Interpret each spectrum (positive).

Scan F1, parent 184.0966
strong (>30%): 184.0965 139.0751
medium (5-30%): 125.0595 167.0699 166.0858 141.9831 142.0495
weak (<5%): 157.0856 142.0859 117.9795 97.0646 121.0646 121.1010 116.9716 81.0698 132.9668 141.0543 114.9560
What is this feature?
Composition C9H14NO3+; not identified further. Estimated probability 0.99. Observed at 8.7 min.
Annotated peaks: m/z 81.0698 C6H9+ loss of C3H5NO3; m/z 97.0646 C6H9O+ loss of C3H5NO2; m/z 121.0646 C8H9O+ loss of CH5NO2; m/z 125.0595 C7H9O2+ loss of C2H5NO; m/z 139.0751 C8H11O2+ loss of CH3NO; m/z 141.0543 C7H9O3+ loss of C2H5N; m/z 142.0495 C6H8NO3+ loss of C3H6; m/z 142.0859 C7H12NO2+ loss of C2H2O; m/z 157.0856 C8H13O3+ loss of HCN; m/z 166.0858 C9H12NO2+ loss of H2O; m/z 167.0699 C9H11O3+ loss of NH3; m/z 184.0965 precursor
Possible structures for C9H13NO3 [M+H]+ (probability): 3-Aipta, CC(=O)C1=C(O)C(C(C)C)NC1=O (0.10); other (0.90)

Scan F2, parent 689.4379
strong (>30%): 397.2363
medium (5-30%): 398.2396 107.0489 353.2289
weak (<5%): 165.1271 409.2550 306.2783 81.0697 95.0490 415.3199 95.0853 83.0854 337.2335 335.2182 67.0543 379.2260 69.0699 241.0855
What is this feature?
Not annotated. Observed at 8.7 min.

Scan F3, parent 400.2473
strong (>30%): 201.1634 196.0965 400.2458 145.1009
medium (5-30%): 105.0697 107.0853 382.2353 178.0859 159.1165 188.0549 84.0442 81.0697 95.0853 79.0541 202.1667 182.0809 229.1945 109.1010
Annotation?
C24H33NO4, [M+H]+: Altersetin or an isomer (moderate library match). CC=CC=CC1C=CC2CC(C)CCC2C1(C)C(O)=C1C(=O)C(C(C)O)N=C1O Alternative with the same formula: CC=CC=CC1C=CC2CC(C)CCC2C1(C)C(=O)c1c(O)[nH]c(C(C)O)c1O. Observed at 8.7 min.
Annotated peaks: m/z 79.0541 C6H7+; m/z 81.0697 C6H9+; m/z 84.0442 C4H6NO+; m/z 95.0853 C7H11+; m/z 105.0697 C8H9+; m/z 107.0853 C8H11+; m/z 109.1010 C8H13+; m/z 145.1009 C11H13+; m/z 159.1165 C12H15+; m/z 178.0859 C10H12NO2+; m/z 182.0809 C9H12NO3+; m/z 196.0965 C10H14NO3+; m/z 201.1634 C15H21+ loss of C9H13NO4; m/z 400.2458 precursor

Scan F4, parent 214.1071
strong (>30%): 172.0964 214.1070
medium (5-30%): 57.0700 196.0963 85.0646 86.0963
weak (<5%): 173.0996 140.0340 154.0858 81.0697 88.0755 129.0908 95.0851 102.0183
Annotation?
Composition C10H16NO4+; not identified further. Estimated probability 1.00. Observed at 8.7 min.
Annotated peaks: m/z 57.0700 C4H9+ loss of C6H7NO4; m/z 85.0646 C5H9O+ loss of C5H7NO3; m/z 86.0963 C5H12N+ loss of C5H4O4; m/z 172.0964 C8H14NO3+ loss of C2H2O; m/z 196.0963 C10H14NO3+ loss of H2O; m/z 214.1070 precursor

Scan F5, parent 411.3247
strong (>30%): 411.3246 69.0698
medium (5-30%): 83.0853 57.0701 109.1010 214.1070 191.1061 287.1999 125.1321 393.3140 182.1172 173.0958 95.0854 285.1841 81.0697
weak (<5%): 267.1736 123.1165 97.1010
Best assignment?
Ion C28H43O2+, likely [M+H]+ of C28H42O2; structure open. Estimated probability 0.77. Observed at 8.7 min.
Annotated peaks: m/z 57.0701 C4H9+; m/z 69.0698 C5H9+; m/z 81.0697 C6H9+; m/z 83.0853 C6H11+; m/z 95.0854 C7H11+; m/z 97.1010 C7H13+; m/z 109.1010 C8H13+; m/z 123.1165 C9H15+; m/z 125.1321 C9H17+; m/z 173.0958 C12H13O+; m/z 191.1061 C12H15O2+; m/z 267.1736 C19H23O+ loss of C9H20O; m/z 285.1841 C19H25O2+ loss of C9H18; m/z 287.1999 C19H27O2+ loss of C9H16; m/z 393.3140 C28H41O+ loss of H2O; m/z 411.3246 precursor
Possible structures for C28H42O2 [M+H]+ (probability): cyathisterone, CC(C)C(C)C=CC(C)C1CCC2C3=CC(=O)C4CC(=O)CCC4(C)C3CCC21C (0.08); CC(C)C(C)C=CC(C)C1CCC2C3=CC=C4CC(O)CCC4(C)C3C(=O)CC21C (0.04); other (0.88)

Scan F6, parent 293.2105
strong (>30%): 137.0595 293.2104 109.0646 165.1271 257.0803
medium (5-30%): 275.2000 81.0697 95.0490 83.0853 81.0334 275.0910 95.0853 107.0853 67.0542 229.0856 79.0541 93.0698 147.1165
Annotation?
Composition C18H29O3+; not identified further. Estimated probability 0.99. Observed at 8.7 min.
Annotated peaks: m/z 67.0542 C5H7+; m/z 79.0541 C6H7+; m/z 81.0334 C5H5O+; m/z 81.0697 C6H9+; m/z 83.0853 C6H11+; m/z 93.0698 C7H9+; m/z 95.0490 C6H7O+ loss of C12H22O2; m/z 95.0853 C7H11+ loss of C11H18O3; m/z 107.0853 C8H11+ loss of C10H18O3; m/z 109.0646 C7H9O+ loss of C11H20O2; m/z 137.0595 C8H9O2+ loss of C10H20O; m/z 147.1165 C11H15+ loss of C7H14O3; m/z 165.1271 C11H17O+ loss of C7H12O2; m/z 275.2000 C18H27O2+ loss of H2O; m/z 293.2104 precursor

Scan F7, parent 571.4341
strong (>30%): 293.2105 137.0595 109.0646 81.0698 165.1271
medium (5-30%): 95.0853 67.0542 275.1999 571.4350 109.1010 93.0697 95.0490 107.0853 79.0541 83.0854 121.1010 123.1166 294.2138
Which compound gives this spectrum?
Composition C36H59O5+; not identified further. Estimated probability 0.92. Observed at 8.7 min.
Annotated peaks: m/z 67.0542 C5H7+; m/z 79.0541 C6H7+; m/z 81.0698 C6H9+; m/z 83.0854 C6H11+; m/z 93.0697 C7H9+; m/z 95.0490 C6H7O+; m/z 95.0853 C7H11+; m/z 107.0853 C8H11+; m/z 109.0646 C7H9O+; m/z 109.1010 C8H13+; m/z 123.1166 C9H15+; m/z 137.0595 C8H9O2+; m/z 165.1271 C11H17O+; m/z 275.1999 C18H27O2+; m/z 293.2105 C18H29O3+; m/z 571.4350 precursor

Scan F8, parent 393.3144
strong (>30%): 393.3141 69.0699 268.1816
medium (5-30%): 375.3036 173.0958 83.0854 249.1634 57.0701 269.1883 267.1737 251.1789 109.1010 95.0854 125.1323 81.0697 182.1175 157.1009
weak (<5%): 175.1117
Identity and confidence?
Composition C28H41O+; not identified further. Estimated probability 0.96. Observed at 8.7 min.
Annotated peaks: m/z 57.0701 C4H9+; m/z 69.0699 C5H9+; m/z 81.0697 C6H9+; m/z 83.0854 C6H11+; m/z 95.0854 C7H11+; m/z 109.1010 C8H13+; m/z 125.1323 C9H17+; m/z 157.1009 C12H13+; m/z 173.0958 C12H13O+; m/z 175.1117 C12H15O+; m/z 249.1634 C19H21+ loss of C9H20O; m/z 251.1789 C19H23+ loss of C9H18O; m/z 267.1737 C19H23O+ loss of C9H18; m/z 268.1816 C19H24O+•; m/z 375.3036 C28H39+ loss of H2O; m/z 393.3141 precursor

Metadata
Organism or sample type: Alternaria
Instrument: Q Exactive
Study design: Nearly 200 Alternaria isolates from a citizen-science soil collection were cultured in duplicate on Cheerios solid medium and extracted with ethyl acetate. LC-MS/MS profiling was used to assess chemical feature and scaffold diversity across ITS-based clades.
Sample: material: fungal culture extract; method: C18 reverse phase, positive ESI, Q Exactive; time: 3 weeks; extract: ethyl acetate
Project: Chemical and Genetic Fungal Diversity
